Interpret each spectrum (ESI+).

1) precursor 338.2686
Major, >40%: 79.0545 [C6H7+],81.0701 [C6H9+],93.0700 [C7H9+],95.0856 [C7H11+],97.1012 [C7H13+],107.0856 [C8H11+],109.1012 [C8H13+],125.0962 [C8H13O+],275.2004 [C18H27O2+ loss of C2H9NO],293.2108 [C18H29O3+ loss of C2H7N]. Moderate, 10-40%: 83.0857 [C6H11+],91.0543 [C7H7+],119.0856 [C9H11+],121.1012 [C9H13+],133.1013 [C10H13+],135.0805 [C9H11O+],137.0962 [C9H13O+],149.0963 [C10H13O+],155.1067 [C9H15O2+],247.2059 [C17H27O+ loss of C3H9NO2],257.1900 [C18H25O+ loss of C2H11NO2],321.2419 [C20H33O3+ loss of NH3].
Best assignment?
Ion formula C20H36NO3+; adduct and structure open. It comes off at 12.9 min.

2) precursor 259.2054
Major, >40%: 105.0700 [C8H9+],161.1326 [C12H17+ loss of C6H10O],241.1951 [C18H25+ loss of H2O],259.2056 [C18H27O+ (precursor)]. Moderate, 10-40%: 81.0700 [C6H9+],91.0543 [C7H7+],93.0699 [C7H9+],117.0699 [C9H9+],119.0857 [C9H11+],129.0699 [C10H9+],131.0856 [C10H11+],133.1013 [C10H13+],143.0856 [C11H11+],145.1013 [C11H13+],147.1169 [C11H15+],157.1014 [C12H13+],159.1169 [C12H15+],171.1170 [C13H15+ loss of C5H12O],173.1325 [C13H17+ loss of C5H10O],175.1483 [C13H19+ loss of C5H8O],185.1326 [C14H17+ loss of C4H10O],199.1482 [C15H19+ loss of C3H8O].
What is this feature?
Ion formula C18H27O+; adduct and structure open. It comes off at 12.7 min.

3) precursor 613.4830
Major, >40%: 81.0701 [C6H9+],95.0856 [C7H11+],613.4834 [C39H65O5+ (precursor)]. Moderate, 10-40%: 79.0545 [C6H7+],91.0543 [C7H7+],93.0700 [C7H9+],105.0700 [C8H9+],107.0856 [C8H11+],109.1013 [C8H13+],119.0856 [C9H11+],121.1012 [C9H13+],131.0857 [C10H11+],133.1013 [C10H13+],135.1169 [C10H15+],145.1013 [C11H13+],147.1169 [C11H15+],159.1170 [C12H15+],161.1327 [C12H17+],173.1326 [C13H17+],335.2582 [C21H35O3+],337.2742 [C21H37O3+],595.4733 [C39H63O4+ loss of H2O].
What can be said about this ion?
Ion formula C39H65O5+; adduct and structure open. It comes off at 12.8 min.

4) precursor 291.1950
Major, >40%: 107.0492 [C7H7O+],149.0962 [C10H13O+],291.1957 [C18H27O3+ (precursor)]. Moderate, 10-40%: 79.0544 [C6H7+],81.0337 [C5H5O+],81.0701 [C6H9+],91.0543 [C7H7+],93.0699 [C7H9+],95.0856 [C7H11+],107.0855 [C8H11+]. Minor, <10%: 95.0492 [C6H7O+],97.0648 [C6H9O+],105.0699 [C8H9+],109.1012 [C8H13+],119.0857 [C9H11+],121.1012 [C9H13+],131.0856 [C10H11+],133.1012 [C10H13+],135.1168 [C10H15+],165.0911,175.1119 [C12H15O+],273.1849 [C18H25O2+ loss of H2O].
Annotation?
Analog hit: FA 18:3;O | [M+H-H2O]+ | delta +13.9793 | +O -H2. Ion formula C18H27O3+. Most simply CH2 oxidized to a carbonyl, position undetermined. The link is tentative. It comes off at 12.9 min.

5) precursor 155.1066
Major, >40%: 72.9374,81.0701 [C6H9+ loss of C3H6O2],109.1012 [C8H13+ loss of CH2O2],113.9638. Moderate, 10-40%: 83.0857 [C6H11+ loss of C3H4O2],85.0649 [C5H9O+ loss of C4H6O],90.9477,91.0543 [C7H7+ loss of C2H8O2],95.0855 [C7H11+ loss of C2H4O2],111.0805 [C7H11O+ loss of C2H4O],131.9743. Minor, <10%: 71.0495 [C4H7O+ loss of C5H8O],79.0545 [C6H7+ loss of C3H8O2],93.0699 [C7H9+ loss of C2H6O2],95.0492,97.0650,107.0856 [C8H11+ loss of CH4O2],108.9583,109.0650,119.0857 [C9H11+ loss of 2 H2O],137.0964 [C9H13O+ loss of H2O],155.1069 [C9H15O2+ (precursor)].
What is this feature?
Ion C9H15O2+, likely [M+H]+ of C9H14O2; structure open. It comes off at 12.9 min.
Structure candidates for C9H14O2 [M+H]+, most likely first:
3-ethyl-2-ethylidenepentanedial, CC=C(C=O)C(CC)CC=O, p=0.06
5,5-dimethyl-3-methylideneoxepan-2-one, C=C1CC(C)(C)CCOC1=O, p=0.03
3-methylidene-4-propan-2-yloxan-2-one, C=C1C(=O)OCCC1C(C)C, p=0.03
something else, p=0.88

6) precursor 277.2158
Major, >40%: 79.0544 [C6H7+],81.0700 [C6H9+],93.0699 [C7H9+],107.0855 [C8H11+],277.2159 [C18H29O2+ (precursor)]. Moderate, 10-40%: 81.0337 [C5H5O+],83.0857 [C6H11+],91.0542 [C7H7+],95.0491 [C6H7O+],95.0855 [C7H11+],105.0699 [C8H9+],109.1012 [C8H13+],119.0855 [C9H11+],121.1012 [C9H13+],133.1013 [C10H13+],135.1168 [C10H15+],147.1168 [C11H15+],149.1325 [C11H17+],151.1118 [C10H15O+],161.1323 [C12H17+],259.2055 [C18H27O+ loss of H2O]. Minor, <10%: 163.1484 [C12H19+].
Best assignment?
Ion formula C18H29O2+; adduct and structure open. It comes off at 12.8 min.

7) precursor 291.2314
Major, >40%: 79.0544 [C6H7+],81.0701 [C6H9+],93.0699 [C7H9+],107.0856 [C8H11+],121.1012 [C9H13+],135.1168 [C10H15+],149.1326 [C11H17+],291.2314 [C19H31O2+ (precursor)]. Moderate, 10-40%: 91.0543 [C7H7+],95.0856 [C7H11+],105.0700 [C8H9+],109.1012 [C8H13+],119.0856 [C9H11+],133.1012 [C10H13+],147.1169 [C11H15+],161.1326 [C12H17+],163.1482 [C12H19+],259.2055 [C18H27O+ loss of CH4O]. Minor, <10%: 83.0857 [C6H11+],95.0492 [C6H7O+],131.0856 [C10H11+],145.1011 [C11H13+].
Identity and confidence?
Ion formula C19H31O2+; adduct and structure open. It comes off at 12.8 min.

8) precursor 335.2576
Major, >40%: 79.0544 [C6H7+],81.0701 [C6H9+],93.0699 [C7H9+],95.0856 [C7H11+],109.1012 [C8H13+],335.2585 [C21H35O3+ (precursor)]. Moderate, 10-40%: 73.0651 [C4H9O+],83.0856 [C6H11+],91.0543 [C7H7+],105.0700 [C8H9+],107.0856 [C8H11+],119.0855 [C9H11+],121.1012 [C9H13+],123.1167 [C9H15+],131.0855 [C10H11+],133.1012 [C10H13+],135.1169 [C10H15+],145.1011 [C11H13+],147.1166 [C11H15+],149.1324 [C11H17+],159.1169 [C12H15+],261.2220 [C18H29O+ loss of C3H6O2].
Annotation?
Ion formula C21H35O3+; adduct and structure open. It comes off at 12.8 min.

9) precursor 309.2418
Major, >40%: 81.0701 [C6H9+],93.0700 [C7H9+],95.0856 [C7H11+],277.2159 [C18H29O2+ loss of CH4O],309.2418 [C19H33O3+ (precursor)]. Moderate, 10-40%: 79.0545 [C6H7+],83.0857 [C6H11+],91.0543 [C7H7+],95.0492 [C6H7O+],97.0649 [C6H9O+],97.1013 [C7H13+],105.0700 [C8H9+],107.0856 [C8H11+],109.1012 [C8H13+],111.0805 [C7H11O+],119.0855 [C9H11+],121.1013 [C9H13+],133.1012 [C10H13+],135.1169 [C10H15+],147.1169 [C11H15+],165.1275 [C11H17O+],291.1955.
Annotation?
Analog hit: FA 18:3;O | [M+H]+ | delta +14.0157 | +CH2. Ion C19H33O3+, neutral C19H32O3. The formula is firmer than the structure. It comes off at 12.7 min.

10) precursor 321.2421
Major, >40%: 151.1119 [C10H15O+]. Moderate, 10-40%: 71.0859 [C5H11+],81.0338 [C5H5O+],81.0701 [C6H9+],91.0543 [C7H7+],93.0700 [C7H9+],95.0492 [C6H7O+],95.0855 [C7H11+],99.0805 [C6H11O+],119.0856 [C9H11+],137.0962 [C9H13O+],159.1169 [C12H15+],177.1275 [C12H17O+],275.2003,321.2422 [C20H33O3+ (precursor)]. Minor, <10%: 79.0544 [C6H7+],105.0698 [C8H9+],107.0858 [C8H11+],109.1012 [C8H13+],133.1015 [C10H13+],161.0964 [C11H13O+],257.1895.
Best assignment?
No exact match. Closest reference: FA 18:3;O ([M+H]+ 295.2268), shifted by +26.0157 (+C2H2). Likely C20H32O3, observed as [M+H]+. The formula is firmer than the structure. It comes off at 12.8 min.

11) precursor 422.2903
Major, >40%: 97.1012 [C7H13+],125.0962 [C8H13O+],206.1904 [C14H24N+],252.1957 [C15H26NO2+],376.2851 [C23H38NO3+ loss of CH2O2],404.2799 [C24H38NO4+ loss of H2O]. Moderate, 10-40%: 79.0544 [C6H7+],83.0857 [C6H11+],107.0855 [C8H11+],138.1277 [C9H16N+],164.1071 [C10H14NO+],189.1121 [C9H17O4+],278.1748 [C16H24NO3+],358.2744 [C23H36NO2+ loss of CH2O2 + H2O],422.2927 [C24H40NO5+ (precursor)]. Minor, <10%: 81.0700 [C6H9+],93.0699 [C7H9+],135.0805 [C9H11O+],136.1121 [C9H14N+],150.1278 [C10H16N+],232.1698 [C15H22NO+],290.2114 [C18H28NO2+].
Identity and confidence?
Ion C24H40NO5+, likely [M+H]+ of C24H39NO5; structure open. It comes off at 12.9 min.

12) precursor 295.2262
Major, >40%: 81.0701 [C6H9+],93.0700 [C7H9+],277.2160 [C18H29O2+ loss of H2O],295.2263 [C18H31O3+ (precursor)]. Moderate, 10-40%: 71.0859 [C5H11+],79.0544 [C6H7+],81.0337 [C5H5O+],83.0494 [C5H7O+],83.0857 [C6H11+],91.0543 [C7H7+],95.0492 [C6H7O+],95.0856 [C7H11+],97.1013 [C7H13+],105.0700 [C8H9+],107.0856 [C8H11+],109.1013 [C8H13+],119.0856 [C9H11+],121.1013 [C9H13+],133.1012 [C10H13+],135.1169 [C10H15+],147.1169 [C11H15+],151.1119 [C10H15O+].
Identity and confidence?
Ion formula C18H31O3+; adduct and structure open. It comes off at 12.8 min.

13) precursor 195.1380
Major, >40%: 79.0544 [C6H7+],81.0700 [C6H9+],93.0699 [C7H9+],95.0856 [C7H11+],107.0856 [C8H11+ loss of C4H8O2]. Moderate, 10-40%: 83.0493 [C5H7O+],83.0857 [C6H11+],91.0542 [C7H7+],95.0492 [C6H7O+],97.0649 [C6H9O+ loss of C6H10O],105.0699 [C8H9+ loss of C4H10O2],111.0804 [C7H11O+ loss of C5H8O],117.0699 [C9H9+ loss of C3H10O2],121.1012 [C9H13+ loss of C3H6O2],131.0856 [C10H11+ loss of C2H8O2],133.1012 [C10H13+ loss of C2H6O2],135.1168 [C10H15+ loss of C2H4O2],137.0962 [C9H13O+ loss of C3H6O],149.1326 [C11H17+ loss of CH2O2],159.1169 [C12H15+ loss of 2 H2O],177.1276 [C12H17O+ loss of H2O],195.1383 [C12H19O2+ (precursor)].
Identity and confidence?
Ion formula C12H19O2+; adduct and structure open. Possibly formed in the source. It comes off at 12.8 min.

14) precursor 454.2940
Major, >40%: 313.2732 [C19H37O3+],436.2702. Moderate, 10-40%: 81.0701 [C6H9+],95.0856 [C7H11+],109.1013 [C8H13+],282.2787 [C18H36NO+],454.2951 [C21H45NO7P+ (precursor)]. Minor, <10%: 71.0858 [C5H11+],79.0545 [C6H7+],83.0856 [C6H11+],85.1013 [C6H13+],89.0598 [C4H9O2+],91.0543 [C7H7+],93.0701 [C7H9+],97.1012 [C7H13+],98.9843,119.0856 [C9H11+],155.0105 [C3H8O5P+],173.1177,239.2373,374.2695,393.2423.
Which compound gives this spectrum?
LPE 16:0, C21H44NO7P, [M+H]+; lysophosphatidylethanolamine by its class-specific fragments. It comes off at 12.8 min.

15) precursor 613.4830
Major, >40%: 81.0700 [C6H9+],95.0856 [C7H11+],613.4830 [C39H65O5+ (precursor)]. Moderate, 10-40%: 79.0545 [C6H7+],91.0542 [C7H7+],93.0699 [C7H9+],105.0699 [C8H9+],107.0855 [C8H11+],109.1012 [C8H13+],119.0855 [C9H11+],121.1012 [C9H13+],123.1169 [C9H15+],131.0856 [C10H11+],133.1012 [C10H13+],135.1168 [C10H15+],145.1012 [C11H13+],147.1169 [C11H15+],159.1170 [C12H15+],161.1326 [C12H17+],173.1325 [C13H17+],335.2578 [C21H35O3+],595.4724 [C39H63O4+ loss of H2O].
What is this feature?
Ion formula C39H65O5+; adduct and structure open. Likely class: Glycerolipids. It comes off at 12.7 min.

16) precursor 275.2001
Major, >40%: 275.2003 [C18H27O2+ (precursor)]. Moderate, 10-40%: 79.0545 [C6H7+],81.0700 [C6H9+],91.0542 [C7H7+],93.0699 [C7H9+],95.0856 [C7H11+],105.0699 [C8H9+],107.0492 [C7H7O+],107.0856 [C8H11+],119.0856 [C9H11+],131.0855 [C10H11+],133.1013 [C10H13+],145.1013 [C11H13+],147.1170 [C11H15+],151.1117 [C10H15O+],159.1170 [C12H15+],177.1274 [C12H17O+ loss of C6H10O],257.1899 [C18H25O+ loss of H2O]. Minor, <10%: 121.0648 [C8H9O+],161.0963 [C11H13O+],163.1117 [C11H15O+],247.2056 [C17H27O+ loss of CO].
Which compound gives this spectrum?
Ion formula C18H27O2+; adduct and structure open. It comes off at 12.8 min.

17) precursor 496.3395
Major, >40%: 104.1070 [C5H14NO+],184.0734 [C5H15NO4P+]. Moderate, 10-40%: 86.0965 [C5H12N+],124.9999 [C2H6O4P+],496.3394 [C24H51NO7P+ (precursor)]. Minor, <10%: 71.0733,81.0701,95.0855,98.9841,258.1099,313.2723,333.1512,478.3296 [C24H49NO6P+ loss of H2O].
Identity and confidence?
Fragments are those of a lysophosphatidylcholine. Mass fits LPC 16:0, C24H50NO7P, as [M+H]+. It comes off at 12.8 min.

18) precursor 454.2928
Major, >40%: 313.2733 [C19H37O3+]. Moderate, 10-40%: 109.1012 [C8H13+],282.2788 [C18H36NO+],436.2715,454.2946 [C21H45NO7P+ (precursor)]. Minor, <10%: 71.0859 [C5H11+],81.0701 [C6H9+],83.0857 [C6H11+],85.1013 [C6H13+],89.0598,93.0703,95.0856 [C7H11+],97.1013,98.9842,119.0859,123.1172,137.0966,155.0105 [C3H8O5P+],173.1176,374.2694,393.2399 [C19H38O6P+ loss of C2H7NO],447.3474.
What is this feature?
LPE 16:0, C21H44NO7P, [M+H]+; lysophosphatidylethanolamine by its class-specific fragments. It comes off at 12.8 min.

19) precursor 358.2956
Major, >40%: 81.0701 [C6H9+],93.0699 [C7H9+],95.0856 [C7H11+],109.1012 [C8H13+],173.1174 [C9H17O3+],277.2162 [C18H29O2+ loss of C2H11NO2]. Moderate, 10-40%: 79.0544 [C6H7+],83.0857 [C6H11+],91.0542 [C7H7+],95.0492 [C6H7O+],97.1012 [C7H13+],105.0699 [C8H9+],107.0856 [C8H11+],119.0856 [C9H11+],121.1013 [C9H13+],125.0963 [C8H13O+],133.1012 [C10H13+],135.1168 [C10H15+],139.1118 [C9H15O+],147.1168 [C11H15+],155.1066 [C9H15O2+],161.1328 [C12H17+].
Annotation?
Tentative composition C20H40NO4+. It comes off at 12.9 min.

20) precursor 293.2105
Major, >40%: 151.1119 [C10H15O+],293.2107 [C18H29O3+ (precursor)]. Moderate, 10-40%: 81.0337 [C5H5O+],81.0701 [C6H9+],93.0700 [C7H9+],95.0492 [C6H7O+],95.0856 [C7H11+],109.1012 [C8H13+],177.1276 [C12H17O+],275.2003 [C18H27O2+ loss of H2O]. Minor, <10%: 71.0858 [C5H11+],79.0545 [C6H7+],91.0543 [C7H7+],99.0804 [C6H11O+],105.0699 [C8H9+],107.0855 [C8H11+],119.0857 [C9H11+],121.1012 [C9H13+],133.1011 [C10H13+],137.0962 [C9H13O+],159.1169 [C12H15+],165.1273 [C11H17O+].
What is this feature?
Ion formula C18H29O3+; adduct and structure open. It comes off at 12.9 min.

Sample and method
Source: Solanum lycopersicum
Instrument: Q Exactive
Run details: method: Scherzo column, positive ESI, Q Exactive; material: Roots; extract: methanol-water (1:1)
Project: Tomato Endophyte Positive Mode
